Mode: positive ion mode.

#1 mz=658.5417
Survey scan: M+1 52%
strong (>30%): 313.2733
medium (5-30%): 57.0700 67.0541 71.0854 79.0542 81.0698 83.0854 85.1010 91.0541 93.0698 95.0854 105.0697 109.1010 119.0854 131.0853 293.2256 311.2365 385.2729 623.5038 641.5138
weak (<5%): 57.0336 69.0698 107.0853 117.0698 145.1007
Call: Main product ions: 313.2733 C19H37O3+, 81.0698 C6H9+, 71.0854 C5H11+, 57.0700 C4H9+. Fragments are those of a diacylglycerol. Mass fits DG 16:0_22:6, C41H68O5, as [M+NH4]+. Retention time: 526 s. Energy setting: 32.

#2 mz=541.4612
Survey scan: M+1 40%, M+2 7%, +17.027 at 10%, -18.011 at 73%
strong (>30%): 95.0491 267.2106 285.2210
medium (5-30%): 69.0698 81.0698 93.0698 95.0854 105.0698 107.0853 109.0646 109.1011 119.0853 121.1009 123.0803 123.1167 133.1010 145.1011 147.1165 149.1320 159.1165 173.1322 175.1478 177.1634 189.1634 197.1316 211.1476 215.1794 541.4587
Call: Assigned ions: 285.2210 C20H29O+, 267.2106 C20H27+. The ion is C36H61O3+. Retention time: 526 s. Energy setting: 32.
Chance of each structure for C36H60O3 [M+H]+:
CCCCCCCCCCCCCCCC(=O)OCC=C(C)C=CC=C(C)C=CC12OC1(C)CCCC2(C)C 0.16
other 0.84

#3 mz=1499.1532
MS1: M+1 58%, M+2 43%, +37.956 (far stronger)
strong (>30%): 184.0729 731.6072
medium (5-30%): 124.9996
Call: No confident match or formula. Retention time: 528 s. Energy setting: 32.

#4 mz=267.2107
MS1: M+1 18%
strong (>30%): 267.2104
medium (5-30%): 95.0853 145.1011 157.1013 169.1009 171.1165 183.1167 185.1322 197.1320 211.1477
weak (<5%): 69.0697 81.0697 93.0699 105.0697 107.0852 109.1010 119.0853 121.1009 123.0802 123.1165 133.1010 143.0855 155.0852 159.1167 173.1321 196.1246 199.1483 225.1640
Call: Main product ions: 211.1477 C16H19+, 197.1320 C15H17+, 169.1009 C13H13+. The ion is C20H27+. Retention time: 528 s. Energy setting: 32.

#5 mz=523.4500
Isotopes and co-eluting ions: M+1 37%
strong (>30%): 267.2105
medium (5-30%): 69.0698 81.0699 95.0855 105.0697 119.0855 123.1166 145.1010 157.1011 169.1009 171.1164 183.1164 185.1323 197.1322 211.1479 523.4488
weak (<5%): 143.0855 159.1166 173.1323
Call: Fragment formulas: 267.2105 C20H27+, 211.1479 C16H19+, 197.1322 C15H17+, 145.1010 C11H13+. The ion is C36H59O2+. Retention time: 528 s. Energy setting: 32.
Chance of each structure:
CCCCCCCCCCCCCCCC(=O)OCC=C(C)C=CC=C(C)C#CC1=C(C)CCCC1(C)C as [M+H]+ (in silico) 0.07
CCCCCCCCCCCCCCCC(=O)OCC=C(C)C(O)C#CC(C)=CCC1=C(C)CCCC1(C)C as [M+H-H2O]+ 0.03
other 0.90

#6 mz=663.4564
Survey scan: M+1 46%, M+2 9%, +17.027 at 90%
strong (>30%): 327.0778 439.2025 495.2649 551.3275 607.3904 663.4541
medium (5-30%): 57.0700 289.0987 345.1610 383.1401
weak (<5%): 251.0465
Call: Peaks explained: 607.3904 C38H56O4P+, 551.3275 C34H48O4P+, 495.2649 C30H40O4P+, 439.2025 C26H32O4P+. Level 3: C42H63O4P | [M+H]+ | Tris(2,4-di-tert-butylphenyl)phosphate or isomer | CC(C)(C)c1ccc(OP(=O)(Oc2ccc(C(C)(C)C)cc2C(C)(C)C)Oc2ccc(C(C)(C)C)cc2C(C)(C)C)c(C(C)(C)C)c1. Class: Organic acids and derivatives / Organic phosphoric acids and derivatives. Retention time: 529 s. Energy setting: 32.

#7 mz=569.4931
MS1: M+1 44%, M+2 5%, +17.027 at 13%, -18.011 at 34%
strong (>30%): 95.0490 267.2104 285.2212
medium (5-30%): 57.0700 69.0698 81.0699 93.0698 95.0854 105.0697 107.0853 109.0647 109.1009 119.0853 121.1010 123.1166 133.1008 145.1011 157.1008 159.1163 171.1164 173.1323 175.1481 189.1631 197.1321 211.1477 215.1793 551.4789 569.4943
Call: Fragments: 267.2104 C20H27+, 95.0490 C6H7O+. Best ion formula, uncertain: C38H65O3+. Retention time: 530 s. Energy setting: 32.

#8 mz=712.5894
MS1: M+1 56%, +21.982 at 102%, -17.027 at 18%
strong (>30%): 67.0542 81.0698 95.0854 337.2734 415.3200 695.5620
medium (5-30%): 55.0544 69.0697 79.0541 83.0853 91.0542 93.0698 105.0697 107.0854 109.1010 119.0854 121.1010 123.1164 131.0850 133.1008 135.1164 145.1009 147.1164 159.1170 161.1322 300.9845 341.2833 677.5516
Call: Main product ions: 695.5620 C45H75O5+, 415.3200 C27H43O3+, 337.2734 C21H37O3+, 95.0854 C7H11+, 81.0698 C6H9+, 67.0542 C5H7+. [M+NH4]+ of DG 18:2_24:5, C45H74O5 (rule-based lipid annotation). Double-bond positions are not determined. Retention time: 531 s. Energy setting: 32.

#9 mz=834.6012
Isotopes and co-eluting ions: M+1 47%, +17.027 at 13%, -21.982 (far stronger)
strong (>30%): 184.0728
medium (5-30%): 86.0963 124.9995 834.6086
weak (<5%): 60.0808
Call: Fragments: 184.0728 C5H15NO4P+, 86.0963 C5H12N+. Lipid PC 40:6 (C48H84NO8P, [M+H]+); chains and positions are not fixed. Retention time: 532 s. Energy setting: 32.

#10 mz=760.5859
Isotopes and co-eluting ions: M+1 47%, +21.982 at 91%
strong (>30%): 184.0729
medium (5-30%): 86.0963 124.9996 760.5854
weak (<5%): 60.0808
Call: Fragment formulas: 184.0729 C5H15NO4P+, 124.9996 C2H6O4P+, 86.0963 C5H12N+, 60.0808 C3H10N+. Level 3: PC 34:1 | C42H82NO8P | [M+H]+. Retention time: 532 s. Energy setting: 32.

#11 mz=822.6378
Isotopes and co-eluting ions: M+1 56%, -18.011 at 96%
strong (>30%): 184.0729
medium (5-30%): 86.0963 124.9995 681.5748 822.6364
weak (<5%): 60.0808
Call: Main product ions: 184.0729 C5H15NO4P+, 124.9995 C2H6O4P+, 86.0963 C5H12N+. Lipid: PC O-40:5 (C48H88NO7P, [M+H]+). Retention time: 533 s. Energy setting: 32.

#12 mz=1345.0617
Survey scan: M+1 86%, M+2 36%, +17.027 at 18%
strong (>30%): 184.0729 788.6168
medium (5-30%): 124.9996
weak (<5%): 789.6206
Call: Unknown. Retention time: 535 s. Energy setting: 32.

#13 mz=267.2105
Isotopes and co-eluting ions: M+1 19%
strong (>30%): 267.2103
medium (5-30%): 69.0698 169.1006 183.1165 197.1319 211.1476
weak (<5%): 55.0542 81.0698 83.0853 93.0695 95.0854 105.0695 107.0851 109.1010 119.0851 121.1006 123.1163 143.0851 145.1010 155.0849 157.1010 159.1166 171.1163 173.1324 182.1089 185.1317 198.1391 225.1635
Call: Main product ions: 211.1476 C16H19+, 197.1319 C15H17+. The ion is C20H27+. Retention time: 536 s. Energy setting: 32.

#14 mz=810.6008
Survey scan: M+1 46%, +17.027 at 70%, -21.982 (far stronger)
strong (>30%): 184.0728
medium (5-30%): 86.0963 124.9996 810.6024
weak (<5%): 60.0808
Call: Assigned ions: 184.0728 C5H15NO4P+, 86.0963 C5H12N+. Likely formula C46H84NO8P ([M+H]+, ion C46H85NO8P+). Class: Glycerophospholipids. Retention time: 536 s. Energy setting: 32.

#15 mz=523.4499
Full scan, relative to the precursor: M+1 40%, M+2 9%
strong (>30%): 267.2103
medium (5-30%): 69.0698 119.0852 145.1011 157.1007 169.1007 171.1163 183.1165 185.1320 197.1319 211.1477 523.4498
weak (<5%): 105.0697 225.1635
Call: Fragments: 267.2103 C20H27+, 211.1477 C16H19+. The ion is C36H59O2+. Retention time: 537 s. Energy setting: 32.
Chance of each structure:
CCCCCCCCCCCCCCCC(=O)OCC=C(C)C=CC=C(C)C#CC1=C(C)CCCC1(C)C as [M+H]+ (in silico) 0.07
CCCCCCCCCCCCCCCC(=O)OCC=C(C)C(O)C#CC(C)=CCC1=C(C)CCCC1(C)C as [M+H-H2O]+ 0.03
other 0.90

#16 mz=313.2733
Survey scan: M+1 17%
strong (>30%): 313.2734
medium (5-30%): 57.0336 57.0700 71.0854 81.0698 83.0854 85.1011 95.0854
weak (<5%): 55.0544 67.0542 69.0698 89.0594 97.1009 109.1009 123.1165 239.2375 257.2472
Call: The ion is C19H37O3+. Class: Glycerolipids. May be an in-source fragment. Retention time: 537 s. Energy setting: 32.

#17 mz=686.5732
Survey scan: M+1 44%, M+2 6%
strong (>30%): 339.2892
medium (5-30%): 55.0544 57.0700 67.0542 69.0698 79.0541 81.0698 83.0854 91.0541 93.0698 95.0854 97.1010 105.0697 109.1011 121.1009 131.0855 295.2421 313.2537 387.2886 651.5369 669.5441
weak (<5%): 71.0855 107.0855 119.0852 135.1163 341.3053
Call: Assigned ions: 339.2892 C21H39O3+, 95.0854 C7H11+, 81.0698 C6H9+, 69.0698 C5H9+. diacylglycerol; DG 18:1_22:5; C43H72O5; [M+NH4]+. Retention time: 538 s. Energy setting: 32.

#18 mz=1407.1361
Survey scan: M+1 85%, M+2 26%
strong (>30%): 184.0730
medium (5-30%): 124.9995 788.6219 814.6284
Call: Unknown. Retention time: 539 s. Energy setting: 32.

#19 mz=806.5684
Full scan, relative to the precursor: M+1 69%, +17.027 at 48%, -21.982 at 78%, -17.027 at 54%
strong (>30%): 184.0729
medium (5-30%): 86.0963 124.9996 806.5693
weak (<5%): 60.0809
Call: Fragments: 184.0729 C5H15NO4P+, 86.0963 C5H12N+. phosphatidylcholine; PC 38:6; C46H80NO8P; [M+H]+. Retention time: 539 s. Energy setting: 32.

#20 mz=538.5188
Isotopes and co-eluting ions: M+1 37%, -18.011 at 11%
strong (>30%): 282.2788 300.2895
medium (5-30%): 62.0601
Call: Peaks explained: 300.2895 C18H38NO2+, 282.2788 C18H36NO+. Likely formula C34H67NO3 ([M+H]+, ion C34H68NO3+). Class: Fatty Acyls. Retention time: 539 s. Energy setting: 32.
Chance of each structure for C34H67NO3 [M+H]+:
2-(hexadecanoylamino)ethyl hexadecanoate, CCCCCCCCCCCCCCCC(=O)NCCOC(=O)CCCCCCCCCCCCCCC 0.28
N-hexadecanoyl-N-(2-hydroxyethyl)hexadecanamide, CCCCCCCCCCCCCCCC(=O)N(CCO)C(=O)CCCCCCCCCCCCCCC 0.18
2-(2-heptylnonanoylamino)ethyl 2-hexyldecanoate, CCCCCCCCC(CCCCCC)C(=O)OCCNC(=O)C(CCCCCCC)CCCCCCC 0.04
other 0.50

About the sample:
Organism: Mus musculus
Mass spectrometer: Thermo Q Exactive HF hybrid Orbitrap
Material: liver
Medium: standard chow diet
Study: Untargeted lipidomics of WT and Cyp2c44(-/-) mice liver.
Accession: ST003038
